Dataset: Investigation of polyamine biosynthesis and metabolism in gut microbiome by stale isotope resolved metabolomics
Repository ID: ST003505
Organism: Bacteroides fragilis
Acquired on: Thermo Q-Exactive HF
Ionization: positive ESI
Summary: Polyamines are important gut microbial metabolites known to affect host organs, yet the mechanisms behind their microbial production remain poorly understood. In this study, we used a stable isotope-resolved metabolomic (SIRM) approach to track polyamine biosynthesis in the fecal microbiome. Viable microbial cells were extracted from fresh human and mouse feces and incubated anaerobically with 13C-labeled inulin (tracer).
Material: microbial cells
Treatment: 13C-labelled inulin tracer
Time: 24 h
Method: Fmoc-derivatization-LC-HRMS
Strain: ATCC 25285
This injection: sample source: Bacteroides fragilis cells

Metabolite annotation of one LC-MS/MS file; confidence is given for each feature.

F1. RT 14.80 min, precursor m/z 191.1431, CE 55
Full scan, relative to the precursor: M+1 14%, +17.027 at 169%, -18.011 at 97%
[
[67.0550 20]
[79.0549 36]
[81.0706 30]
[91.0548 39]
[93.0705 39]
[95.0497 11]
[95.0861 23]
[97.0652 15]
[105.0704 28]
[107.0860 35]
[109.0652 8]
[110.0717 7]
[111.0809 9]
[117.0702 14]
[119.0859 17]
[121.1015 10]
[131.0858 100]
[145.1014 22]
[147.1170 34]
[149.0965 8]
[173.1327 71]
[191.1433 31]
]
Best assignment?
The ion is C13H19O+. Confidence 1.00.
Assigned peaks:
- 191.1433: C13H19O+ (precursor)
- 173.1327: C13H17+ (H2O lost)
- 149.0965: C10H13O+ (C3H6 lost)
- 147.1170: C11H15+ (C2H4O lost)
- 145.1014: C11H13+ (C2H6O lost)
- 131.0858: C10H11+ (C3H8O lost)
- 121.1015: C9H13+ (C4H6O lost)
- 119.0859: C9H11+ (C4H8O lost)
- 117.0702: C9H9+ (C4H10O lost)
- 111.0809: C7H11O+ (C6H8 lost)
- 109.0652: C7H9O+ (C6H10 lost)
- 107.0860: C8H11+ (C5H8O lost)
- 105.0704: C8H9+ (C5H10O lost)
- 97.0652: C6H9O+ (C7H10 lost)
- 95.0861: C7H11+ (C6H8O lost)
- 95.0497: C6H7O+ (C7H12 lost)
- 93.0705: C7H9+ (C6H10O lost)
- 91.0548: C7H7+
- 81.0706: C6H9+
- 79.0549: C6H7+
- 67.0550: C5H7+

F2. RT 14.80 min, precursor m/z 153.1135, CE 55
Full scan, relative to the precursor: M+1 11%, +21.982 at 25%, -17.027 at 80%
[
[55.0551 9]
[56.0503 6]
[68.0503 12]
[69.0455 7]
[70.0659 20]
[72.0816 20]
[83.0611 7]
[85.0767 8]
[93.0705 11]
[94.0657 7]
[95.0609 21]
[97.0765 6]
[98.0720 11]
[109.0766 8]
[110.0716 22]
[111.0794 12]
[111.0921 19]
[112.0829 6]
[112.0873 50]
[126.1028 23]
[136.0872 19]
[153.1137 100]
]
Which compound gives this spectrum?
The ion is C7H13N4+. Confidence 0.98.
Assigned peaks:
- 153.1137: C7H13N4+ (precursor)
- 136.0872: C7H10N3+ (NH3 lost)
- 126.1028: C6H12N3+ (HCN lost)
- 112.0873: C5H10N3+ (C2H3N lost)
- 111.0921: C6H11N2+ (CH2N2 lost)
- 110.0716: C5H8N3+ (C2H5N lost)
- 109.0766: C6H9N2+ (CH4N2 lost)
- 98.0720: C4H8N3+ (C3H5N lost)
- 97.0765: C5H9N2+ (C2H4N2 lost)
- 95.0609: C5H7N2+ (C2H6N2 lost)
- 94.0657: C6H8N+ (CH5N3 lost)
- 85.0767: C4H9N2+ (C3H4N2 lost)
- 83.0611: C4H7N2+ (C3H6N2 lost)
- 72.0816: C4H10N+ (C3H3N3 lost)
- 70.0659: C4H8N+ (C3H5N3 lost)
- 69.0455: C3H5N2+ (C4H8N2 lost)
- 68.0503: C4H6N+ (C3H7N3 lost)
- 56.0503: C3H6N+ (C4H7N3 lost)
- 55.0551: C4H7+ (C3H6N4 lost)

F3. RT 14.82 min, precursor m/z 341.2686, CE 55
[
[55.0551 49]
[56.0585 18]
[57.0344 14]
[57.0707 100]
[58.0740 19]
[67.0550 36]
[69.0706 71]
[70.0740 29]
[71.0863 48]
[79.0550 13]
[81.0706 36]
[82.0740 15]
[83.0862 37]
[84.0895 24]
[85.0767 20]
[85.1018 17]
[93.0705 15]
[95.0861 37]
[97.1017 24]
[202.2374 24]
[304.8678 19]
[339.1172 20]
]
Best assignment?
The ion is C20H37O4+. Confidence 0.96.
Assigned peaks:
- 97.1017: C7H13+
- 95.0861: C7H11+
- 93.0705: C7H9+
- 85.1018: C6H13+
- 83.0862: C6H11+
- 81.0706: C6H9+
- 79.0550: C6H7+
- 71.0863: C5H11+
- 69.0706: C5H9+
- 67.0550: C5H7+
- 57.0707: C4H9+
- 57.0344: C3H5O+
- 55.0551: C4H7+

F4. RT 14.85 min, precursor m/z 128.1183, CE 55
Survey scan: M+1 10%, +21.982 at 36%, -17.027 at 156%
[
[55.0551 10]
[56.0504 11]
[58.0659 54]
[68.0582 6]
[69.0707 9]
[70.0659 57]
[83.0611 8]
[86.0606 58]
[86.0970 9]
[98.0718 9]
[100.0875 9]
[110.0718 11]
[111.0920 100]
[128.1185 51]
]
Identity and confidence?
The ion is C6H14N3+. Confidence 1.00.
Assigned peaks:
- 128.1185: C6H14N3+ (precursor)
- 111.0920: C6H11N2+ (NH3 lost)
- 100.0875: C4H10N3+ (C2H4 lost)
- 98.0718: C4H8N3+ (C2H6 lost)
- 86.0970: C5H12N+ (CH2N2 lost)
- 83.0611: C4H7N2+ (C2H7N lost)
- 70.0659: C4H8N+ (C2H6N2 lost)
- 69.0707: C5H9+ (CH5N3 lost)
- 58.0659: C3H8N+ (C3H6N2 lost)
- 56.0504: C3H6N+ (C3H8N2 lost)
- 55.0551: C4H7+ (C2H7N3 lost)
Structure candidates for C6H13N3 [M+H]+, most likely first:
- 3-(3-aminopropylamino)propanenitrile, N#CCCNCCCN (0.05)
- (2-methyl-1,4,5,6-tetrahydropyrimidin-6-yl)methanamine, CC1=NCCC(CN)N1 (0.05)
- other (0.90)

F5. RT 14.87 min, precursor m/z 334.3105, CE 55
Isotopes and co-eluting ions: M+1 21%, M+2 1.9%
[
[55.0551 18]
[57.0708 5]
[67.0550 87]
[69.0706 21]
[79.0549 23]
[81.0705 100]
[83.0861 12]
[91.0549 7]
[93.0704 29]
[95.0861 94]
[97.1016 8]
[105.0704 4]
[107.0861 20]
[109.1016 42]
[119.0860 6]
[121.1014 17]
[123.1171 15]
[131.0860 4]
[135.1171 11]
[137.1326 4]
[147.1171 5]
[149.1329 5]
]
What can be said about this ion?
The ion is C22H40NO+. Confidence 1.00.
Assigned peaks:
- 149.1329: C11H17+
- 147.1171: C11H15+
- 137.1326: C10H17+
- 135.1171: C10H15+
- 131.0860: C10H11+
- 123.1171: C9H15+
- 121.1014: C9H13+
- 119.0860: C9H11+
- 109.1016: C8H13+
- 107.0861: C8H11+
- 105.0704: C8H9+
- 97.1016: C7H13+
- 95.0861: C7H11+
- 93.0704: C7H9+
- 91.0549: C7H7+
- 83.0861: C6H11+
- 81.0705: C6H9+
- 79.0549: C6H7+
- 69.0706: C5H9+
- 67.0550: C5H7+
- 57.0708: C4H9+
- 55.0551: C4H7+

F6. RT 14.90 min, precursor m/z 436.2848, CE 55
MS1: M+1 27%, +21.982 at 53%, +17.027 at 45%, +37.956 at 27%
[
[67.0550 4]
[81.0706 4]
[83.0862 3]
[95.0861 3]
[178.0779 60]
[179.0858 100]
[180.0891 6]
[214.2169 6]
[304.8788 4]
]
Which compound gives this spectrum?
The ion is C28H38NO3+. Confidence 0.99.
Assigned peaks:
- 214.2169: C13H28NO+
- 179.0858: C14H11+
- 178.0779: C14H10+•
- 67.0550: C5H7+

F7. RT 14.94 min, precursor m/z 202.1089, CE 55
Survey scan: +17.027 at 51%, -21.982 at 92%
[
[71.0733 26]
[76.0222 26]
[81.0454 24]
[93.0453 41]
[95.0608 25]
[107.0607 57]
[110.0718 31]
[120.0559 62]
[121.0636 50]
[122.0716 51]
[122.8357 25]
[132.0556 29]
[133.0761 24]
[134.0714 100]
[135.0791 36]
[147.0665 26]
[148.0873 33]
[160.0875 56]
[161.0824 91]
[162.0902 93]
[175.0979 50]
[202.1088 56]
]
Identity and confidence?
The ion is C10H12N5+. Confidence 0.99.
Assigned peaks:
- 202.1088: C10H12N5+ (precursor)
- 175.0979: C9H11N4+ (HCN lost)
- 162.0902: C8H10N4+•
- 161.0824: C8H9N4+ (C2H3N lost)
- 160.0875: C9H10N3+ (CH2N2 lost)
- 148.0873: C8H10N3+ (C2H2N2 lost)
- 147.0665: C7H7N4+ (C3H5N lost)
- 135.0791: C7H9N3+•
- 134.0714: C7H8N3+ (C3H4N2 lost)
- 133.0761: C8H9N2+ (C2H3N3 lost)
- 132.0556: C7H6N3+ (C3H6N2 lost)
- 122.0716: C6H8N3+ (C4H4N2 lost)
- 121.0636: C6H7N3+•
- 120.0559: C6H6N3+ (C4H6N2 lost)
- 110.0718: C5H8N3+ (C5H4N2 lost)
- 107.0607: C6H7N2+ (C4H5N3 lost)
- 95.0608: C5H7N2+
- 93.0453: C5H5N2+
- 81.0454: C4H5N2+

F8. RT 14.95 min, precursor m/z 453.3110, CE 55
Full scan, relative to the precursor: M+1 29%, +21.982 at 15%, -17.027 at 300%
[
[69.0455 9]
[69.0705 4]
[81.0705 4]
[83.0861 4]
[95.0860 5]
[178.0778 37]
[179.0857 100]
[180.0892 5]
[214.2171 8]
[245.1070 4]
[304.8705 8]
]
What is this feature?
The ion is C28H41N2O3+. This ion alone may not settle the call. Confidence 0.97.
Assigned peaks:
- 214.2171: C13H28NO+
- 179.0857: C14H11+
- 178.0778: C14H10+•
- 95.0860: C7H11+
- 69.0455: C3H5N2+

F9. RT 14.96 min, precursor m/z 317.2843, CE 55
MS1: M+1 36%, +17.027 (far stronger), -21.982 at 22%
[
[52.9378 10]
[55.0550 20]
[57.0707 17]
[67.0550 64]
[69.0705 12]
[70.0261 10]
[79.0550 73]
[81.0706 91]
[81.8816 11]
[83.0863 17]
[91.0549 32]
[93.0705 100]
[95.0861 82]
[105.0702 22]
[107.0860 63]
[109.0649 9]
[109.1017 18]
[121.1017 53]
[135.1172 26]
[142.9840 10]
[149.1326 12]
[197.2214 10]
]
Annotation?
The ion is C22H37O+. Confidence 1.00.
Assigned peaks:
- 149.1326: C11H17+
- 135.1172: C10H15+
- 121.1017: C9H13+
- 109.1017: C8H13+
- 109.0649: C7H9O+
- 107.0860: C8H11+
- 105.0702: C8H9+
- 95.0861: C7H11+
- 93.0705: C7H9+
- 91.0549: C7H7+
- 83.0863: C6H11+
- 81.0706: C6H9+
- 79.0550: C6H7+
- 69.0705: C5H9+
- 67.0550: C5H7+
- 57.0707: C4H9+
- 55.0550: C4H7+

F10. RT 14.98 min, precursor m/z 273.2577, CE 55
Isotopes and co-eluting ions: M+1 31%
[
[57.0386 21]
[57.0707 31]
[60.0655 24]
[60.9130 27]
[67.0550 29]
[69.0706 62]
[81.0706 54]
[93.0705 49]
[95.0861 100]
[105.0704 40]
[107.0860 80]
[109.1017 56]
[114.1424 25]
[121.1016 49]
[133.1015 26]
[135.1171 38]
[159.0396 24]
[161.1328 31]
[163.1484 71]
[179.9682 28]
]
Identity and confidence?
The ion is C20H33+. Confidence 1.00.
Assigned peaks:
- 163.1484: C12H19+
- 161.1328: C12H17+
- 135.1171: C10H15+
- 133.1015: C10H13+
- 121.1016: C9H13+
- 109.1017: C8H13+
- 107.0860: C8H11+
- 105.0704: C8H9+
- 95.0861: C7H11+
- 93.0705: C7H9+
- 81.0706: C6H9+
- 69.0706: C5H9+
- 67.0550: C5H7+
- 57.0707: C4H9+

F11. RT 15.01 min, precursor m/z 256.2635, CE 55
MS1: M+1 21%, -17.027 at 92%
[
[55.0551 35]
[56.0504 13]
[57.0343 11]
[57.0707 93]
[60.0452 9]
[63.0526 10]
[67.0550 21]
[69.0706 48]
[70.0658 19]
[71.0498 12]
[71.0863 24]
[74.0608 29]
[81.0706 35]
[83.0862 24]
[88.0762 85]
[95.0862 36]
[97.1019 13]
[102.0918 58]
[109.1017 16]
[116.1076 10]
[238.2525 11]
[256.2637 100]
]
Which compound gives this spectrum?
Likely formula C16H33NO ([M+H]+, ion C16H34NO+). Confidence 0.95.
Assigned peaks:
- 256.2637: C16H34NO+ (precursor)
- 116.1076: C6H14NO+
- 109.1017: C8H13+
- 102.0918: C5H12NO+
- 97.1019: C7H13+
- 95.0862: C7H11+
- 88.0762: C4H10NO+
- 83.0862: C6H11+
- 81.0706: C6H9+
- 74.0608: C3H8NO+
- 71.0863: C5H11+
- 71.0498: C4H7O+
- 70.0658: C4H8N+
- 69.0706: C5H9+
- 67.0550: C5H7+
- 60.0452: C2H6NO+
- 57.0707: C4H9+
- 57.0343: C3H5O+
- 56.0504: C3H6N+
- 55.0551: C4H7+

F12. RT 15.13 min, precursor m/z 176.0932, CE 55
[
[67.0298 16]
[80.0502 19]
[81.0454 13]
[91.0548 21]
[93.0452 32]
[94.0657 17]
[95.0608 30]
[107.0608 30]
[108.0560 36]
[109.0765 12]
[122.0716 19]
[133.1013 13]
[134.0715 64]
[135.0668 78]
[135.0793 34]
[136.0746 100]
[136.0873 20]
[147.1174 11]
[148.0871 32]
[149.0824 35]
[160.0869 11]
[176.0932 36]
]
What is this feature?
The ion is C8H10N5+. Confidence 0.99.
Assigned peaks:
- 176.0932: C8H10N5+ (precursor)
- 149.0824: C7H9N4+ (HCN lost)
- 136.0873: C7H10N3+ (CN2 lost)
- 136.0746: C6H8N4+•
- 135.0793: C7H9N3+•
- 135.0668: C6H7N4+ (C2H3N lost)
- 134.0715: C7H8N3+ (CH2N2 lost)
- 122.0716: C6H8N3+ (C2H2N2 lost)
- 109.0765: C6H9N2+ (C2HN3 lost)
- 108.0560: C5H6N3+ (C3H4N2 lost)
- 107.0608: C6H7N2+ (C2H3N3 lost)
- 95.0608: C5H7N2+ (C3H3N3 lost)
- 94.0657: C6H8N+ (C2H2N4 lost)
- 93.0452: C5H5N2+ (C3H5N3 lost)
- 81.0454: C4H5N2+ (C4H5N3 lost)
- 80.0502: C5H6N+ (C3H4N4 lost)
- 67.0298: C3H3N2+

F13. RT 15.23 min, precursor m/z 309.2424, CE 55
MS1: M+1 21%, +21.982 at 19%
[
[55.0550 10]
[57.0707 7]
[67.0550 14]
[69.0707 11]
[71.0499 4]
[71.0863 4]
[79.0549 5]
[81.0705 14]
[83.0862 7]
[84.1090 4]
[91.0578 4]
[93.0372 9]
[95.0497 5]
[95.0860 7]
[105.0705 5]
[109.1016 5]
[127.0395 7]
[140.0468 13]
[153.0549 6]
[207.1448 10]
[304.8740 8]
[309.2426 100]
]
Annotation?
Likely formula C19H32O3 ([M+H]+, ion C19H33O3+). Confidence 0.99.
Assigned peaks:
- 309.2426: C19H33O3+ (precursor)
- 153.0549: C8H9O3+
- 140.0468: C7H8O3+•
- 127.0395: C6H7O3+
- 109.1016: C8H13+
- 105.0705: C8H9+
- 95.0860: C7H11+
- 95.0497: C6H7O+
- 83.0862: C6H11+
- 81.0705: C6H9+
- 79.0549: C6H7+
- 71.0863: C5H11+
- 71.0499: C4H7O+
- 69.0707: C5H9+
- 67.0550: C5H7+
- 57.0707: C4H9+
- 55.0550: C4H7+
Structure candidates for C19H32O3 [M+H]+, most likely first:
- CCCCCCCCCCCCCc1cc(OC)cc(=O)o1 (in silico) (0.13)
- CCCCCCCCCCCCCc1oc(=O)cc(O)c1C (in silico) (0.06)
- Chaetomellic Acid A Anhydride, CCCCCCCCCCCCCCC1=C(C)C(=O)OC1=O (0.03)
- other (0.78)

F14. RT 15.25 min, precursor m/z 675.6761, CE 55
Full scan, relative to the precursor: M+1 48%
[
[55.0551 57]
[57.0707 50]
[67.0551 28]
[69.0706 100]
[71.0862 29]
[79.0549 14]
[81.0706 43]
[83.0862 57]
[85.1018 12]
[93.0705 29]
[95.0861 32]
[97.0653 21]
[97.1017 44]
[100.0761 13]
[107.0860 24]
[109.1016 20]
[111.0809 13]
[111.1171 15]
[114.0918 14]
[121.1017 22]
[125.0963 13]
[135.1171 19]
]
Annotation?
The ion is C44H87N2O2+. Confidence 1.00.
Assigned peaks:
- 135.1171: C10H15+
- 125.0963: C8H13O+
- 121.1017: C9H13+
- 114.0918: C6H12NO+
- 111.1171: C8H15+
- 111.0809: C7H11O+
- 109.1016: C8H13+
- 107.0860: C8H11+
- 100.0761: C5H10NO+
- 97.1017: C7H13+
- 97.0653: C6H9O+
- 95.0861: C7H11+
- 93.0705: C7H9+
- 85.1018: C6H13+
- 83.0862: C6H11+
- 81.0706: C6H9+
- 79.0549: C6H7+
- 71.0862: C5H11+
- 69.0706: C5H9+
- 67.0551: C5H7+
- 57.0707: C4H9+
- 55.0551: C4H7+

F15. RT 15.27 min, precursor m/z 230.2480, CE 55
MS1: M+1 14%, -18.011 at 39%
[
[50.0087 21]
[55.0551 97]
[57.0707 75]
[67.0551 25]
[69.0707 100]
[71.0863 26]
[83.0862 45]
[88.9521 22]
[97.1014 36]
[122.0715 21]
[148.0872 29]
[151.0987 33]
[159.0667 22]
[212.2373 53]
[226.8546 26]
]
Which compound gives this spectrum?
Likely formula C14H31NO ([M+H]+, ion C14H32NO+). Confidence 0.96.
Assigned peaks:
- 212.2373: C14H30N+ (H2O lost)
- 97.1014: C7H13+
- 83.0862: C6H11+
- 71.0863: C5H11+
- 69.0707: C5H9+
- 67.0551: C5H7+
- 57.0707: C4H9+
- 55.0551: C4H7+

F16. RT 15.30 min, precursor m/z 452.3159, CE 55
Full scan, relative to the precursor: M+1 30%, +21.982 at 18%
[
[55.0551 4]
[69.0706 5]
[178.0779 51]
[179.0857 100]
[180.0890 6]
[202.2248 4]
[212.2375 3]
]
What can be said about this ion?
The ion is C29H42NO3+. Confidence 0.94.
Assigned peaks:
- 179.0857: C14H11+
- 178.0779: C14H10+•
- 69.0706: C5H9+

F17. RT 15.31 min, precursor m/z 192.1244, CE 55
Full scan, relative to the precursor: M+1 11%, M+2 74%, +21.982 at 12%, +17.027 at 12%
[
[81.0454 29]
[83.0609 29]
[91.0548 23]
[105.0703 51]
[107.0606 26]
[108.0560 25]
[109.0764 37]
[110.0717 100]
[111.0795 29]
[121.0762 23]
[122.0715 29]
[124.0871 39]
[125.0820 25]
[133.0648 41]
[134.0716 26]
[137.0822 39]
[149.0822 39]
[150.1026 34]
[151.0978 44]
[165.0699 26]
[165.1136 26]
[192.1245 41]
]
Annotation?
The ion is C9H14N5+. Confidence 0.99.
Assigned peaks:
- 192.1245: C9H14N5+ (precursor)
- 165.1136: C8H13N4+ (HCN lost)
- 151.0978: C7H11N4+ (C2H3N lost)
- 150.1026: C8H12N3+ (CH2N2 lost)
- 149.0822: C7H9N4+ (C2H5N lost)
- 137.0822: C6H9N4+ (C3H5N lost)
- 134.0716: C7H8N3+ (C2H6N2 lost)
- 133.0648: C7H7N3+•
- 125.0820: C5H9N4+ (C4H5N lost)
- 124.0871: C6H10N3+ (C3H4N2 lost)
- 122.0715: C6H8N3+ (C3H6N2 lost)
- 121.0762: C7H9N2+ (C2H5N3 lost)
- 110.0717: C5H8N3+ (C4H6N2 lost)
- 109.0764: C6H9N2+ (C3H5N3 lost)
- 108.0560: C5H6N3+ (C4H8N2 lost)
- 107.0606: C6H7N2+ (C3H7N3 lost)
- 83.0609: C4H7N2+
- 81.0454: C4H5N2+

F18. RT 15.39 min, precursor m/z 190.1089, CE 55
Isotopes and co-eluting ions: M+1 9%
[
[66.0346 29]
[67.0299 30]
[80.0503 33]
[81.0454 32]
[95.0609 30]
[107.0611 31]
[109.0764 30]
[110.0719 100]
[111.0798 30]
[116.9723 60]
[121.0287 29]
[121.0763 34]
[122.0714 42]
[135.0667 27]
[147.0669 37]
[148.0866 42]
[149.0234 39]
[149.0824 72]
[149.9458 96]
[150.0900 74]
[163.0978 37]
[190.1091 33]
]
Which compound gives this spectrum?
The ion is C9H12N5+. Confidence 0.97.
Assigned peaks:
- 190.1091: C9H12N5+ (precursor)
- 163.0978: C8H11N4+ (HCN lost)
- 150.0900: C7H10N4+•
- 149.0824: C7H9N4+ (C2H3N lost)
- 147.0669: C7H7N4+ (C2H5N lost)
- 135.0667: C6H7N4+ (C3H5N lost)
- 122.0714: C6H8N3+ (C3H4N2 lost)
- 121.0763: C7H9N2+ (C2H3N3 lost)
- 110.0719: C5H8N3+ (C4H4N2 lost)
- 109.0764: C6H9N2+ (C3H3N3 lost)
- 107.0611: C6H7N2+ (C3H5N3 lost)
- 95.0609: C5H7N2+ (C4H5N3 lost)
- 81.0454: C4H5N2+
- 80.0503: C5H6N+
- 67.0299: C3H3N2+
- 66.0346: C4H4N+

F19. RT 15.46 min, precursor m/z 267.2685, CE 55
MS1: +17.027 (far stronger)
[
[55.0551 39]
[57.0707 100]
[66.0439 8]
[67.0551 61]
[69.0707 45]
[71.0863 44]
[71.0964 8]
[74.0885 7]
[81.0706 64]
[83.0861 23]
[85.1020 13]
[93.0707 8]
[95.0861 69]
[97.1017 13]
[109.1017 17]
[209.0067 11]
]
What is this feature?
The ion is C18H35O+. Confidence 1.00.
Assigned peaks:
- 109.1017: C8H13+
- 97.1017: C7H13+
- 95.0861: C7H11+
- 93.0707: C7H9+
- 85.1020: C6H13+
- 83.0861: C6H11+
- 81.0706: C6H9+
- 71.0863: C5H11+
- 69.0707: C5H9+
- 67.0551: C5H7+
- 57.0707: C4H9+
- 55.0551: C4H7+

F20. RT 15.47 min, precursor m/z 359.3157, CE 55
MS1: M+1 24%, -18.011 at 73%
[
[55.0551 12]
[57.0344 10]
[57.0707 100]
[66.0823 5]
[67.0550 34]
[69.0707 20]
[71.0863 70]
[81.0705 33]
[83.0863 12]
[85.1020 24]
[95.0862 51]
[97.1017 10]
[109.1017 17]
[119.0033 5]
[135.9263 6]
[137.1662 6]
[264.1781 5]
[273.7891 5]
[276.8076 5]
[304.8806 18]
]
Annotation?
Lipid MG 18:0 (C21H42O4, [M+H]+), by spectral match. Branching and the place of the chain on the backbone are not determined.
Assigned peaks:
- 109.1017: C8H13+
- 97.1017: C7H13+
- 95.0862: C7H11+
- 85.1020: C6H13+
- 83.0863: C6H11+
- 81.0705: C6H9+
- 71.0863: C5H11+
- 69.0707: C5H9+
- 67.0550: C5H7+
- 57.0707: C4H9+
- 57.0344: C3H5O+
- 55.0551: C4H7+
